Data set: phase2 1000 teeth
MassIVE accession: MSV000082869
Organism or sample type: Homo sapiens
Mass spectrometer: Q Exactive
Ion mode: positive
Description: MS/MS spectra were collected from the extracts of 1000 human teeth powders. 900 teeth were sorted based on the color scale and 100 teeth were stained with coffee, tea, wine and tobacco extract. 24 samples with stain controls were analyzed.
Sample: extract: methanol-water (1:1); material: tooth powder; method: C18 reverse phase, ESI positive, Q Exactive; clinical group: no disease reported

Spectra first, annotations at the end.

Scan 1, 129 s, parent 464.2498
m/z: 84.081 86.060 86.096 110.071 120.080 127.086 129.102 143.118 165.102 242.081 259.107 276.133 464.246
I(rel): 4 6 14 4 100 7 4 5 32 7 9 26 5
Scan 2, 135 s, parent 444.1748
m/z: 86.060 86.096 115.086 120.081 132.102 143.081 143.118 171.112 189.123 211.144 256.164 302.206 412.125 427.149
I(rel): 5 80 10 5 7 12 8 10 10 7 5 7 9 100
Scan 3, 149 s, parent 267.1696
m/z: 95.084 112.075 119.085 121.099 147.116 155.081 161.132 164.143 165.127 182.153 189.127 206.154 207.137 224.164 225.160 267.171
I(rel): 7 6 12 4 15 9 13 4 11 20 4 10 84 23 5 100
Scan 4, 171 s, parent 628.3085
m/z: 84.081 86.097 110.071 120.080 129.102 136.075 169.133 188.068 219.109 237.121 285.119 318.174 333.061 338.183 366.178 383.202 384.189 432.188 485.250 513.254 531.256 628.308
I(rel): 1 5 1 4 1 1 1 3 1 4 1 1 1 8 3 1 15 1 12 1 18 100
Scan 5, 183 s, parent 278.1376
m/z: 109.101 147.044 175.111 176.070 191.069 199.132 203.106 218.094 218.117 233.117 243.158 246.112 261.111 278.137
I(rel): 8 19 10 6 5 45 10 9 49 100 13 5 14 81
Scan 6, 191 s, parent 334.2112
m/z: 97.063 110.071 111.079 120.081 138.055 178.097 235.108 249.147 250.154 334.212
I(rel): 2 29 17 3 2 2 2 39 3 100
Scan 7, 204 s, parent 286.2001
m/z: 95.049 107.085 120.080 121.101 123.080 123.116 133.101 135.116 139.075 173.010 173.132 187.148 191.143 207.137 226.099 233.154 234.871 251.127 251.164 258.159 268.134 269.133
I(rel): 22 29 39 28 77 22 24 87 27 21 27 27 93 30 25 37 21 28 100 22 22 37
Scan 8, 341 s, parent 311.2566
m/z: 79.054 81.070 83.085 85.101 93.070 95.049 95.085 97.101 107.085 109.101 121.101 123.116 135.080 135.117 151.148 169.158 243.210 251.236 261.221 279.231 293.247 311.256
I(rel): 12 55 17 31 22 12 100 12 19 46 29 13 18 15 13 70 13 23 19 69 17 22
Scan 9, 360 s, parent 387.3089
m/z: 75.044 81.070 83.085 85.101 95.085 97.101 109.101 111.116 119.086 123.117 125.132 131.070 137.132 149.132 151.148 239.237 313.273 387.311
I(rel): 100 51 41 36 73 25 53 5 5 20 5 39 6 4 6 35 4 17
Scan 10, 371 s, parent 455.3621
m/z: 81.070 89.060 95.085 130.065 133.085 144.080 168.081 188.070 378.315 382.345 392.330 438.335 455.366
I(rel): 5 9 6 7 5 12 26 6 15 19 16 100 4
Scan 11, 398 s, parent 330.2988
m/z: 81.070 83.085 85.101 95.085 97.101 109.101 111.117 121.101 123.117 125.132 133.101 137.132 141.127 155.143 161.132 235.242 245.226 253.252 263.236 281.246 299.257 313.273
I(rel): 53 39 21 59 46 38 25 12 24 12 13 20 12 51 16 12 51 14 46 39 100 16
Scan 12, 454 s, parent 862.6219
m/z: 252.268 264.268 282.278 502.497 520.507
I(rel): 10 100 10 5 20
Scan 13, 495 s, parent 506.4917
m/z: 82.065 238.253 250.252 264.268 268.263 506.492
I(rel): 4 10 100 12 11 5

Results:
1 (464.2498): C22H34N5O6+; most likely C22H33N5O6 as [M+H]+. No structure assigned. Class: Polypeptides.
Annotated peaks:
- 84.081 = C5H10N+
- 86.060 = C4H8NO+
- 86.096 = C5H12N+
- 110.071 = C5H8N3+
- 120.080 = C8H10N+
- 127.086 = C6H11N2O+
- 129.102 = C6H13N2O+
- 143.118 = C7H15N2O+
- 165.102 = C9H13N2O+
- 242.081 = C14H12NO3+
- 259.107 = C14H15N2O3+
- 276.133 = C14H18N3O3+
- 464.246 = precursor
2 (444.1748): Tentative composition C22H26N3O7+. Estimated probability 0.53.
Annotated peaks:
- 86.060 = C4H8NO+
- 86.096 = C5H12N+
- 115.086 = C5H11N2O+
- 120.081 = C8H10N+
- 132.102 = C6H14NO2+
- 143.081 = C6H11N2O2+
- 143.118 = C7H15N2O+
- 171.112 = C8H15N2O2+
- 189.123 = C8H17N2O3+
- 211.144 = C11H19N2O2+
- 427.149 = C22H23N2O7+
3 (267.1696): Ion formula C14H23N2O3+; adduct and structure open. Class: Diazines. Estimated probability 1.00.
Annotated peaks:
- 112.075 = C6H10NO+
- 119.085 = C9H11+
- 147.116 = C11H15+
- 155.081 = C7H11N2O2+
- 161.132 = C12H17+
- 164.143 = C11H18N+
- 165.127 = C11H17O+
- 182.153 = C11H20NO+
- 189.127 = C13H17O+
- 206.154 = C13H20NO+
- 207.137 = C13H19O2+
- 224.164 = C13H22NO2+
- 225.160 = C12H21N2O2+
- 267.171 = precursor
4 (628.3085): C33H43N5NaO6+; most likely C33H43N5O6 as [M+Na]+. No structure assigned. Estimated probability 0.97.
Annotated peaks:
- 84.081 = C5H10N+
- 86.097 = C5H12N+
- 110.071 = C5H8N3+
- 120.080 = C8H10N+
- 129.102 = C6H13N2O+
- 136.075 = C8H10NO+
- 169.133 = C9H17N2O+
- 188.068 = C9H11NNaO2+
- 219.109 = C10H16N2NaO2+
- 237.121 = C10H18N2NaO3+
- 285.119 = C11H17N4O5+
- 318.174 = C10H25N5NaO5+
- 338.183 = C18H25N3NaO2+
- 366.178 = C19H25N3NaO3+
- 384.189 = C19H27N3NaO4+
- 485.250 = C27H34N4NaO3+
- 531.256 = C28H36N4NaO5+
- 628.308 = precursor
Chance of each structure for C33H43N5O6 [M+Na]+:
- CC(C)C(N)C(=O)N1CCCC1C(=O)NC(Cc1ccccc1)C(=O)NC(Cc1ccccc1)C(=O)N1CCCC1C(=O)O (in silico): 15%
- CC=C(NC(=O)C(N)C(C)CC)C(=O)NC(Cc1ccccc1)C(=O)NC(Cc1ccccc1)C(=O)N1CCCC1C(=O)O (in silico): 3%
- none of these: 82%
5 (278.1376): Ion formula C15H20NO4+; adduct and structure open. Estimated probability 0.95.
Annotated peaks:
- 109.101 = C8H13+
- 147.044 = C9H7O2+
- 175.111 = C12H15O+
- 176.070 = C10H10NO2+
- 191.069 = C11H11O3+
- 203.106 = C13H15O2+
- 218.117 = C13H16NO2+
- 233.117 = C14H17O3+
- 246.112 = C14H16NO3+
- 261.111 = C15H17O4+
- 278.137 = precursor
6 (334.2112): Formula C18H27N3O3 ([M+H]+), rings plus double bonds: 7. No structure assigned.
Annotated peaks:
- 110.071 = C5H8N3+
- 120.081 = C8H10N+
- 138.055 = C7H8NO2+
- 178.097 = C9H12N3O+
- 235.108 = C12H15N2O3+
- 249.147 = C13H19N3O2+•
- 250.154 = C13H20N3O2+
- 334.212 = precursor
7 (286.2001): Ion formula C15H28NO4+; adduct and structure open.
Annotated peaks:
- 95.049 = C6H7O+
- 107.085 = C8H11+
- 121.101 = C9H13+
- 123.080 = C8H11O+
- 123.116 = C9H15+
- 133.101 = C10H13+
- 135.116 = C10H15+
- 139.075 = C8H11O2+
- 173.132 = C13H17+
- 187.148 = C14H19+
- 191.143 = C13H19O+
- 207.137 = C13H19O2+
- 233.154 = C15H21O2+
- 251.164 = C15H23O3+
8 (311.2566): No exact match. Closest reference: 8-hydroxy-8-(3-octyloxiran-2-yl)octanoic acid, CCCCCCCCC1OC1C(O)CCCCCCC(=O)O ([M+H-H2O]+ 297.2424), shifted by +14.0157 (+CH2). That gives C19H35O3+. The formula is firmer than the structure.
Annotated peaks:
- 79.054 = C6H7+
- 81.070 = C6H9+
- 83.085 = C6H11+
- 85.101 = C6H13+
- 93.070 = C7H9+
- 95.085 = C7H11+
- 97.101 = C7H13+
- 107.085 = C8H11+
- 109.101 = C8H13+
- 121.101 = C9H13+
- 123.116 = C9H15+
- 135.117 = C10H15+
- 151.148 = C11H19+
- 169.158 = C11H21O+
- 243.210 = C18H27+
- 251.236 = C17H31O+
- 261.221 = C18H29O+
- 279.231 = C18H31O2+
- 293.247 = C19H33O2+
- 311.256 = precursor
9 (387.3089): Ion formula C22H43O5+; adduct and structure open. Estimated probability 0.96.
Annotated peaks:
- 75.044 = C3H7O2+
- 81.070 = C6H9+
- 83.085 = C6H11+
- 85.101 = C6H13+
- 95.085 = C7H11+
- 97.101 = C7H13+
- 109.101 = C8H13+
- 111.116 = C8H15+
- 119.086 = C9H11+
- 123.117 = C9H15+
- 125.132 = C9H17+
- 131.070 = C6H11O3+
- 137.132 = C10H17+
- 149.132 = C11H17+
- 151.148 = C11H19+
- 239.237 = C16H31O+
- 313.273 = C19H37O3+
- 387.311 = precursor
10 (455.3621): C29H47N2O2+; most likely C29H46N2O2 as [M+H]+. No structure assigned. Estimated probability 0.93.
Annotated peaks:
- 81.070 = C6H9+
- 95.085 = C7H11+
- 130.065 = C9H8N+
- 144.080 = C10H10N+
- 168.081 = C12H10N+
- 188.070 = C11H10NO2+
- 378.315 = C27H40N+
- 382.345 = C27H44N+
- 392.330 = C28H42N+
- 438.335 = C29H44NO2+
- 455.366 = precursor
Chance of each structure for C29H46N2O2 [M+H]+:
- CCCCCCCCCCCCCCCCCC1NC(C(=O)O)Cc2c1[nH]c1ccccc21 (in silico): 20%
- none of these: 80%
11 (330.2988): Ion formula C19H40NO3+; adduct and structure open. Class: Fatty Acyls. Estimated probability 0.98.
Annotated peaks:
- 81.070 = C6H9+
- 83.085 = C6H11+
- 85.101 = C6H13+
- 95.085 = C7H11+
- 97.101 = C7H13+
- 109.101 = C8H13+
- 111.117 = C8H15+
- 121.101 = C9H13+
- 123.117 = C9H15+
- 125.132 = C9H17+
- 133.101 = C10H13+
- 137.132 = C10H17+
- 141.127 = C9H17O+
- 155.143 = C10H19O+
- 161.132 = C12H17+
- 235.242 = C17H31+
- 245.226 = C18H29+
- 253.252 = C17H33O+
- 263.236 = C18H31O+
- 281.246 = C18H33O2+
- 299.257 = C18H35O3+
- 313.273 = C19H37O3+
12 (862.6219): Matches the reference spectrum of Hex2Cer 18:1;O2/16:0: C46H87NO13, ion [M+H]+.
Annotated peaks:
- 252.268 = C17H34N+
- 264.268 = C18H34N+
- 282.278 = C18H36NO+
- 502.497 = C34H64NO+
- 520.507 = C34H66NO2+
13 (506.4917): C33H64NO2+; most likely C33H65NO3 as [M+H-H2O]+. No structure assigned. Class: Sphingolipids.
Annotated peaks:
- 82.065 = C5H8N+
- 238.253 = C16H32N+
- 250.252 = C17H32N+
- 264.268 = C18H34N+
- 268.263 = C17H34NO+
- 506.492 = precursor
